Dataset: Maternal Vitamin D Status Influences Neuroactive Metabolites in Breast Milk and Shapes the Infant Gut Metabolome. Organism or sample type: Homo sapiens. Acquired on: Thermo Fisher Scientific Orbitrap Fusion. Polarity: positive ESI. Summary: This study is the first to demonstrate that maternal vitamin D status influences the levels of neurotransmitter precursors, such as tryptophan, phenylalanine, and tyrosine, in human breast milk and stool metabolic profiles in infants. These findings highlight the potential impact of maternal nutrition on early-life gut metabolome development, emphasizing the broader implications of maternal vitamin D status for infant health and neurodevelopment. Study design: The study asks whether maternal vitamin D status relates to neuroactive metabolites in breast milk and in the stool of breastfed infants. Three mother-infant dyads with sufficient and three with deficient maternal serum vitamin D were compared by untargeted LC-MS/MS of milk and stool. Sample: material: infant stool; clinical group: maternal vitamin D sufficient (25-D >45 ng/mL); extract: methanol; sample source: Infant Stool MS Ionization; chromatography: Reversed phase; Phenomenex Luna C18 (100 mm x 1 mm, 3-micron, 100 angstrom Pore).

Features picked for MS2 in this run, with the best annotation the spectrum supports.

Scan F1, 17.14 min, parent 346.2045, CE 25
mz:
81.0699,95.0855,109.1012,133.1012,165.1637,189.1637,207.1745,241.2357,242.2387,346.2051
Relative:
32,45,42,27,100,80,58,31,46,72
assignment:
C6H9+,C7H11+,C8H13+,C10H13+,C12H21+ (loss of C5H11NO4S),C14H21+ (loss of C3H11NO4S),C14H23O+ (loss of C3H9NO3S),-,-,C17H32NO4S+ precursor
Interpretation: The ion is C17H32NO4S+. Confidence 0.97.

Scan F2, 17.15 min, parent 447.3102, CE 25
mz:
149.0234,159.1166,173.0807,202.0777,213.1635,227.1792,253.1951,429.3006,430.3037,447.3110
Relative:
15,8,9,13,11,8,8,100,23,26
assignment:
C8H5O3+,C12H15+,C8H13O4+,-,C16H21+,C17H23+,C19H25+ (loss of C8H18O5),C27H41O4+ (loss of H2O),-,C27H43O5+ precursor
Interpretation: The ion is C27H43O5+. Confidence 0.97.

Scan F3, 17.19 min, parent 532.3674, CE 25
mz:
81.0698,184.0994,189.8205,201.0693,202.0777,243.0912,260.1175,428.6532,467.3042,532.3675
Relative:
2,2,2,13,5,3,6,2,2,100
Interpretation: Not annotated.

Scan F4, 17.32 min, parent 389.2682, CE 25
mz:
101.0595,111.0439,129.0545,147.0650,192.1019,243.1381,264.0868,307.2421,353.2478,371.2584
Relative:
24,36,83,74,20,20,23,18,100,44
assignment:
C5H9O2+,C6H7O2+,C6H9O3+,C6H11O4+,-,C16H19O2+ (loss of C8H18O2),-,C23H31+ (loss of CH6O4),C24H33O2+ (loss of 2 H2O),C24H35O3+ (loss of H2O)
Interpretation: The ion is C24H37O4+. Likely class: Steroids and steroid derivatives. Confidence 0.98.

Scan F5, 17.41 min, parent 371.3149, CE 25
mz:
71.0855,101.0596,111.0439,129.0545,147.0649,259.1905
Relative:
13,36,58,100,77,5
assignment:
C5H11+,C5H9O2+,C6H7O2+,C6H9O3+,C6H11O4+,C14H27O4+ from *OC(=O)CCCCC(=O)OCC(CC)CCCC
Interpretation: Putatively Di(2-ethylhexyl) adipate (C22H42O4, [M+H]+): CCCCC(CC)COC(=O)CCCCC(=O)OCC(CC)CCCC

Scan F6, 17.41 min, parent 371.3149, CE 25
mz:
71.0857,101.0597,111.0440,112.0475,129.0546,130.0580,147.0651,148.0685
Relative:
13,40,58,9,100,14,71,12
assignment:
C5H11+,C5H9O2+,C6H7O2+,-,C6H9O3+,-,C6H11O4+,-
Interpretation: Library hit: Di(2-ethylhexyl) adipate; C22H42O4; [M+H]+; CCCCC(CC)COC(=O)CCCCC(=O)OCC(CC)CCCC.

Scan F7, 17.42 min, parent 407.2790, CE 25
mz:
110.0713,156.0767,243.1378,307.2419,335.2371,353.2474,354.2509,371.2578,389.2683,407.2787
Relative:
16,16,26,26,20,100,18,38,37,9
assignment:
-,-,-,C23H31+ (loss of CH8O5),C24H31O+ (loss of H8O4),C24H33O2+ (loss of 3 H2O),-,C24H35O3+ (loss of 2 H2O),C24H37O4+ (loss of H2O),C24H39O5+ precursor
Interpretation: Formula C24H38O5, ion [M+H]+. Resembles 3-alpha-7-beta-12-keto (CC(CCC(=O)O)C1CCC2C3C(O)CC4CC(O)CCC4(C)C3CC(=O)C12C) but not peak for peak; possibly an isomer. Could also be 7-Ketodeoxycholic acid (CC(CCC(=O)O)C1CCC2C3C(=O)CC4CC(O)CCC4(C)C3CC(O)C12C).

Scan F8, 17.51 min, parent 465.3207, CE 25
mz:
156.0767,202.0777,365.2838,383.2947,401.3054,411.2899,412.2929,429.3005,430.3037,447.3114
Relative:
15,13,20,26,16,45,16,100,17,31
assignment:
-,-,C26H37O+ (loss of CH8O5),C26H39O2+ (loss of CH6O4),C26H41O3+ (loss of CH2O2 + H2O),C27H39O3+ (loss of 3 H2O),-,C27H41O4+ (loss of 2 H2O),-,C27H43O5+ (loss of H2O)
Interpretation: The ion is C27H45O6+. Confidence 1.00.

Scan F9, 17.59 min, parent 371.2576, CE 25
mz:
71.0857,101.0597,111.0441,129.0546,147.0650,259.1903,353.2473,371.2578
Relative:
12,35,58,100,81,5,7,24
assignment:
C5H11+,C5H9O2+,C6H7O2+,C6H9O3+,-,-,C24H33O2+ (loss of H2O),C24H35O3+ precursor
Interpretation: The ion is C24H35O3+. Another ion of the same compound would help confirm this. Confidence 0.94.

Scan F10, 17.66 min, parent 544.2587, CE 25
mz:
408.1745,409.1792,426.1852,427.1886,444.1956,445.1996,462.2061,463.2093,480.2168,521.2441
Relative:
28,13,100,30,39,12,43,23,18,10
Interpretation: No annotation.

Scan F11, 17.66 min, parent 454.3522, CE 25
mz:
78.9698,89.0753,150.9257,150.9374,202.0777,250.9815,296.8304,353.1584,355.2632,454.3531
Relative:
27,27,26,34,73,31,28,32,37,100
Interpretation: Not annotated.

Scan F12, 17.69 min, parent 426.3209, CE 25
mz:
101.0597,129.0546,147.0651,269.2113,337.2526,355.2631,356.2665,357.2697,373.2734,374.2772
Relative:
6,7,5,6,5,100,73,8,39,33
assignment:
C5H9O2+,C6H9O3+,C6H11O4+,C16H29O3+ (loss of C8H15NO2),C24H33O+ (loss of H11NO4),C24H35O2+ (loss of H9NO3),-,-,C24H37O3+ (loss of 2 H2O + NH3),-
Interpretation: cholic acid, CC(CCC(=O)O)C1CCC2C3C(O)CC4CC(O)CCC4(C)C3CC(O)C12C or a close isomer (C24H40O5, [M+NH4]+). Likely class: Steroids and steroid derivatives. Confidence 0.96.
Candidates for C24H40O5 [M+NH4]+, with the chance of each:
- cholic acid, CC(CCC(=O)O)C1CCC2C3C(O)CC4CC(O)CCC4(C)C3CC(O)C12C (44%)
- Muricholic acid, CC(CCC(=O)O)C1CCC2C3C(O)C(O)C4CC(O)CCC4(C)C3CCC12C (10%)
- CC(CCC(=O)O)C1C(O)CC2C3C(O)CC4CCCCC4(C)C3CC(O)C21C (7%)
- CC(CCC(=O)O)C1CC(O)C2C3CCC4CC(O)CCC4(C)C3C(O)CC12C (5%)
- 1,3,12-Trihydroxycholan-24-oic acid, CC(CCC(=O)O)C1CCC2C3CCC4CC(O)CC(O)C4(C)C3CC(O)C12C (4%)
- other (30%)

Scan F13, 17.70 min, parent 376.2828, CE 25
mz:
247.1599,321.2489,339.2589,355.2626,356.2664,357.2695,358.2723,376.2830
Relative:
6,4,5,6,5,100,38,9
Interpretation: Not annotated.

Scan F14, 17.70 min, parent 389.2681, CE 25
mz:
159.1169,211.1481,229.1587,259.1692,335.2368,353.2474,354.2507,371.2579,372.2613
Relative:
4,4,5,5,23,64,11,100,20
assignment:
C12H15+,C16H19+ (loss of C8H18O4),C16H21O+ (loss of C8H16O3),C17H23O2+ (loss of C7H14O2),C24H31O+ (loss of 3 H2O),C24H33O2+ (loss of 2 H2O),-,C24H35O3+ (loss of H2O),-
Interpretation: The ion is C24H37O4+. Likely class: Steroids and steroid derivatives. Confidence 1.00.

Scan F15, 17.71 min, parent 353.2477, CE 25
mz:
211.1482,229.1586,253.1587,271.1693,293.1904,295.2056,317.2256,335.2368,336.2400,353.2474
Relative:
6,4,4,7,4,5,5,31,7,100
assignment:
C16H19+ (loss of C8H14O2),C16H21O+ (loss of C8H12O),C18H21O+ (loss of C6H12O),C18H23O2+ (loss of C6H10),C21H25O+ (loss of C3H8O),C21H27O+ (loss of C3H6O),C24H29+ (loss of 2 H2O),C24H31O+ (loss of H2O),-,C24H33O2+ precursor
Interpretation: The ion is C24H33O2+. Confidence 0.99.

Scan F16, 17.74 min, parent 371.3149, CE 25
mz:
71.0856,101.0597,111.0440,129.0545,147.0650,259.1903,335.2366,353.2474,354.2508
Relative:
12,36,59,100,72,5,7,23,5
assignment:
C5H11+,C5H9O2+,C6H7O2+,C6H9O3+,C6H11O4+,C14H27O4+ (loss of C8H16),-,-,-
Interpretation: [M+H]+ of C22H42O4. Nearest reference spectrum Di(2-ethylhexyl) adipate, CCCCC(CC)COC(=O)CCCCC(=O)OCC(CC)CCCC; the fit is partial, so an isomer is as likely. Class: Lipids and lipid-like molecules > Fatty Acyls.

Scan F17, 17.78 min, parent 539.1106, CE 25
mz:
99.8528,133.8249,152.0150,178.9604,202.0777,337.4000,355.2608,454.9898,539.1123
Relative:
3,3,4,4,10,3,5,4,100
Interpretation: Unknown.

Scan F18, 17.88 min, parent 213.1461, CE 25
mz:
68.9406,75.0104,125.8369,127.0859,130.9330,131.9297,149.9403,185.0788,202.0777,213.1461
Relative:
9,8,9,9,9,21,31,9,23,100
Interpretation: Not annotated.

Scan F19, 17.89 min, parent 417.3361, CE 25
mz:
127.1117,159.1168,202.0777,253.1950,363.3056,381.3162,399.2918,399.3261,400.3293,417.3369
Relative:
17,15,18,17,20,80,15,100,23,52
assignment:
C8H15O+,C12H15+,-,-,C27H39+ (loss of 3 H2O),C27H41O+ (loss of 2 H2O),-,C27H43O2+ (loss of H2O),-,C27H45O3+ precursor
Interpretation: The ion is C27H45O3+. Likely class: Steroids and steroid derivatives. Confidence 1.00.

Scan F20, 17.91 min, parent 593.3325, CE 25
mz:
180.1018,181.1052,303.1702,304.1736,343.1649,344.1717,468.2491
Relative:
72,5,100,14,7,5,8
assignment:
C10H14NO2+,-,C17H23N2O3+,-,C19H23N2O4+,-,C26H34N3O5+ (loss of C7H11NO)
Interpretation: Ion C33H45N4O6+, likely [M+H]+ of C33H44N4O6; structure open. Confidence 0.98.
Candidates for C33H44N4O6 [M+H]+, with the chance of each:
- Urobilinogen, CCC1=C(C)C(Cc2[nH]c(Cc3[nH]c(CC4NC(=O)C(C)=C4CC)c(C)c3CCC(=O)O)c(CCC(=O)O)c2C)NC1=O (47%)
- CCC1=C(C)C(Cc2[nH]c(Cc3[nH]c(CC4NC(=O)C(CC)=C4C)c(C)c3CCC(=O)O)c(CCC(=O)O)c2C)NC1=O (14%)
- other (39%)

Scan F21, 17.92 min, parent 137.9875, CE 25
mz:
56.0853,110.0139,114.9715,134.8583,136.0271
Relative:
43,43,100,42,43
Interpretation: Not annotated.

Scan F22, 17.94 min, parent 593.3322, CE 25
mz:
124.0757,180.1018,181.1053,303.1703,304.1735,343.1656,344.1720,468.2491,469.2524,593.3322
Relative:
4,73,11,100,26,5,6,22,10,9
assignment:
C7H10NO+,C10H14NO2+,-,C17H23N2O3+,-,C19H23N2O4+,-,C26H34N3O5+ (loss of C7H11NO),-,C33H45N4O6+ precursor
Interpretation: Ion C33H45N4O6+, likely [M+H]+ of C33H44N4O6; structure open. Likely class: Tetrapyrroles and derivatives. Confidence 0.98.
Candidates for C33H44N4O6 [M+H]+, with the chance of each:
- Urobilinogen, CCC1=C(C)C(Cc2[nH]c(Cc3[nH]c(CC4NC(=O)C(C)=C4CC)c(C)c3CCC(=O)O)c(CCC(=O)O)c2C)NC1=O (47%)
- CCC1=C(C)C(Cc2[nH]c(Cc3[nH]c(CC4NC(=O)C(CC)=C4C)c(C)c3CCC(=O)O)c(CCC(=O)O)c2C)NC1=O (14%)
- other (39%)

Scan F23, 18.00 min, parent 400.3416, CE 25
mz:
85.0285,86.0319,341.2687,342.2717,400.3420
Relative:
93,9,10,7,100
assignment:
C4H5O2+,-,C20H37O4+ (loss of C3H9N),-,C23H46NO4+ precursor
Interpretation: Level 3: CAR 16:0 | C23H45NO4 | [M+H]+. The spectrum gives chain length, not branching or attachment site.

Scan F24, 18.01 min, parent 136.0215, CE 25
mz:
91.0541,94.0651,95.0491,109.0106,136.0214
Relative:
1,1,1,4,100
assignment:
-,-,-,C6H5S+ (loss of HCN),C7H6NS+ precursor
Interpretation: The ion is C7H6NS+. Likely class: Benzothiazoles. Confidence 0.97.

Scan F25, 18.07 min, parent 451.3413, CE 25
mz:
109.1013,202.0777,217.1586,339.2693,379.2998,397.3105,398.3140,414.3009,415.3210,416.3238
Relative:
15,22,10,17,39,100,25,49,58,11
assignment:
C8H13+,-,C15H21O+,C24H35O+ (loss of C3H12O4),C27H39O+ (loss of H8O4),C27H41O2+ (loss of 3 H2O),-,-,C27H43O3+ (loss of 2 H2O),-
Interpretation: The ion is C27H47O5+. Likely class: Steroids and steroid derivatives. Confidence 0.99.

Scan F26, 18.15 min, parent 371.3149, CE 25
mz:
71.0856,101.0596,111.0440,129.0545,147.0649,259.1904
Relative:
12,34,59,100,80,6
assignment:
C5H11+,C5H9O2+,C6H7O2+,C6H9O3+,C6H11O4+,C14H27O4+ from *OC(=O)CCCCC(=O)OCC(CC)CCCC
Interpretation: C22H42O4, seen as [M+H]+. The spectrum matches Di(2-ethylhexyl) adipate, CCCCC(CC)COC(=O)CCCCC(=O)OCC(CC)CCCC (MSI level 2). (Lipids and lipid-like molecules > Fatty Acyls)

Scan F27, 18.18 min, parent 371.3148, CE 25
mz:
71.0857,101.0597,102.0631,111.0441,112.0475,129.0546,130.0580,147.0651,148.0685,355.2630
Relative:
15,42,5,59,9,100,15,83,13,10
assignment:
C5H11+,C5H9O2+,-,C6H7O2+,-,C6H9O3+,-,C6H11O4+,-,-
Interpretation: Tentative: Di(2-ethylhexyl) adipate (C22H42O4, [M+H]+), CCCCC(CC)COC(=O)CCCCC(=O)OCC(CC)CCCC, or a close isomer. Class: Lipids and lipid-like molecules > Fatty Acyls.

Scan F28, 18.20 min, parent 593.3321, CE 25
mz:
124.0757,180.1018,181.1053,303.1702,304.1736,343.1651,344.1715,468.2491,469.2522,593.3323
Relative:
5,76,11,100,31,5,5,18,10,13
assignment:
C7H10NO+,C10H14NO2+,-,C17H23N2O3+,-,C19H23N2O4+,-,C26H34N3O5+ (loss of C7H11NO),-,C33H45N4O6+ precursor
Interpretation: Ion C33H45N4O6+, likely [M+H]+ of C33H44N4O6; structure open. Likely class: Tetrapyrroles and derivatives. Confidence 0.99.
Candidates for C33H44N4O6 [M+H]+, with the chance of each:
- Urobilinogen, CCC1=C(C)C(Cc2[nH]c(Cc3[nH]c(CC4NC(=O)C(C)=C4CC)c(C)c3CCC(=O)O)c(CCC(=O)O)c2C)NC1=O (47%)
- CCC1=C(C)C(Cc2[nH]c(Cc3[nH]c(CC4NC(=O)C(CC)=C4C)c(C)c3CCC(=O)O)c(CCC(=O)O)c2C)NC1=O (14%)
- other (39%)

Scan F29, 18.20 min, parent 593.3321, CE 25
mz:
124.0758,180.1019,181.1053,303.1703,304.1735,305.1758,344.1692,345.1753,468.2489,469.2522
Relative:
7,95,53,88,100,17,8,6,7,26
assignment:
C7H10NO+,C10H14NO2+,-,C17H23N2O3+,-,-,-,-,C26H34N3O5+ (loss of C7H11NO),-
Interpretation: Ion C33H45N4O6+, likely [M+H]+ of C33H44N4O6; structure open. Confidence 0.95.
Candidates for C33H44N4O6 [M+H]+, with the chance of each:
- Urobilinogen, CCC1=C(C)C(Cc2[nH]c(Cc3[nH]c(CC4NC(=O)C(C)=C4CC)c(C)c3CCC(=O)O)c(CCC(=O)O)c2C)NC1=O (47%)
- CCC1=C(C)C(Cc2[nH]c(Cc3[nH]c(CC4NC(=O)C(CC)=C4C)c(C)c3CCC(=O)O)c(CCC(=O)O)c2C)NC1=O (14%)
- other (39%)

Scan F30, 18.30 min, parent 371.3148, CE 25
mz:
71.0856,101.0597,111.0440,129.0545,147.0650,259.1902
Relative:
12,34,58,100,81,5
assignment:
C5H11+,C5H9O2+,C6H7O2+,C6H9O3+,C6H11O4+,C14H27O4+ from *OC(=O)CCCCC(=O)OCC(CC)CCCC
Interpretation: Level 2: Di(2-ethylhexyl) adipate | C22H42O4 | [M+H]+ | CCC(CCCC)COC(=O)CCCCC(=O)OCC(CC)CCCC

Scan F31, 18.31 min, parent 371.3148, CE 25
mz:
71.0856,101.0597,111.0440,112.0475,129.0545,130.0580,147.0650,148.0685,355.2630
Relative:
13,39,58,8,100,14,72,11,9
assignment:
C5H11+,C5H9O2+,C6H7O2+,-,C6H9O3+,-,C6H11O4+,-,-
Interpretation: Formula C22H42O4, ion [M+H]+. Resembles Di(2-ethylhexyl) adipate (CCCCC(CC)COC(=O)CCCCC(=O)OCC(CC)CCCC) but not peak for peak; possibly an isomer. Belongs to Fatty Acyls.

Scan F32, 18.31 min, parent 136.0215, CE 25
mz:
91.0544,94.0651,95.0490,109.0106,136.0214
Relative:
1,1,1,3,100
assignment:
-,-,-,C6H5S+ (loss of HCN),C7H6NS+ precursor
Interpretation: The ion is C7H6NS+. Confidence 0.97.

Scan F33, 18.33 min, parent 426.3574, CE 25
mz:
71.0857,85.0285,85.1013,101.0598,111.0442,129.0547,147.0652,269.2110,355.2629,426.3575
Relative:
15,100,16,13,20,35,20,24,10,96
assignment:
C5H11+,C4H5O2+,C6H13+,C5H9O2+,C6H7O2+,C6H9O3+,C6H11O4+,C16H29O3+ (loss of C9H19NO),-,C25H48NO4+ precursor
Interpretation: acylcarnitine; CAR 18:1; C25H47NO4; [M+H]+. The chain is known only by its carbons and double bonds.

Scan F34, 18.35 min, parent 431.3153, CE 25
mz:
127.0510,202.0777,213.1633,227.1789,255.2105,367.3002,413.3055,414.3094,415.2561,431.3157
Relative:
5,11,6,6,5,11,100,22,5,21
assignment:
-,-,C16H21+,C17H23+,C19H27+ (loss of C8H16O4),C26H39O+ (loss of CH2O2 + H2O),C27H41O3+ (loss of H2O),-,-,C27H43O4+ precursor
Interpretation: The ion is C27H43O4+. Likely class: Steroids and steroid derivatives. Confidence 0.98.

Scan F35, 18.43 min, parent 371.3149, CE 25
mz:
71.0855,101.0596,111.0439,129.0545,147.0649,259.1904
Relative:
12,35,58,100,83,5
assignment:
C5H11+,C5H9O2+,C6H7O2+,C6H9O3+,C6H11O4+,C14H27O4+ from *OC(=O)CCCCC(=O)OCC(CC)CCCC
Interpretation: Neutral formula C22H42O4 ([M+H]+); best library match Di(2-ethylhexyl) adipate, SMILES CCCCC(CC)COC(=O)CCCCC(=O)OCC(CC)CCCC. No standard was run, so an isomer is possible.

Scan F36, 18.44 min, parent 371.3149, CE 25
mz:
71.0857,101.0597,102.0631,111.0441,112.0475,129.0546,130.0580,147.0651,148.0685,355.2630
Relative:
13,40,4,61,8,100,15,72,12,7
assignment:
C5H11+,C5H9O2+,-,C6H7O2+,-,C6H9O3+,-,C6H11O4+,-,-
Interpretation: [M+H]+ of C22H42O4. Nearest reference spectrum Di(2-ethylhexyl) adipate, O(CC(CC)CCCC)C(=O)CCCCC(=O)OCC(CC)CCCC; the fit is partial, so an isomer is as likely.

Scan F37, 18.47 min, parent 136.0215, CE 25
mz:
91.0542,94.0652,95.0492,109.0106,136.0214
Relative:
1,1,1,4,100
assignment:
-,-,-,C6H5S+ (loss of HCN),C7H6NS+ precursor
Interpretation: The ion is C7H6NS+. Confidence 0.97.

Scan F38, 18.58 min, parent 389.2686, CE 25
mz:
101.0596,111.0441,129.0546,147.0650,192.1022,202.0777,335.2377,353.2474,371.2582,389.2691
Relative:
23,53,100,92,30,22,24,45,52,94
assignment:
C5H9O2+,C6H7O2+,C6H9O3+,C6H11O4+,-,-,C24H31O+ (loss of 3 H2O),C24H33O2+ (loss of 2 H2O),C24H35O3+ (loss of H2O),C24H37O4+ precursor
Interpretation: The ion is C24H37O4+. Likely class: Steroids and steroid derivatives. Confidence 0.98.
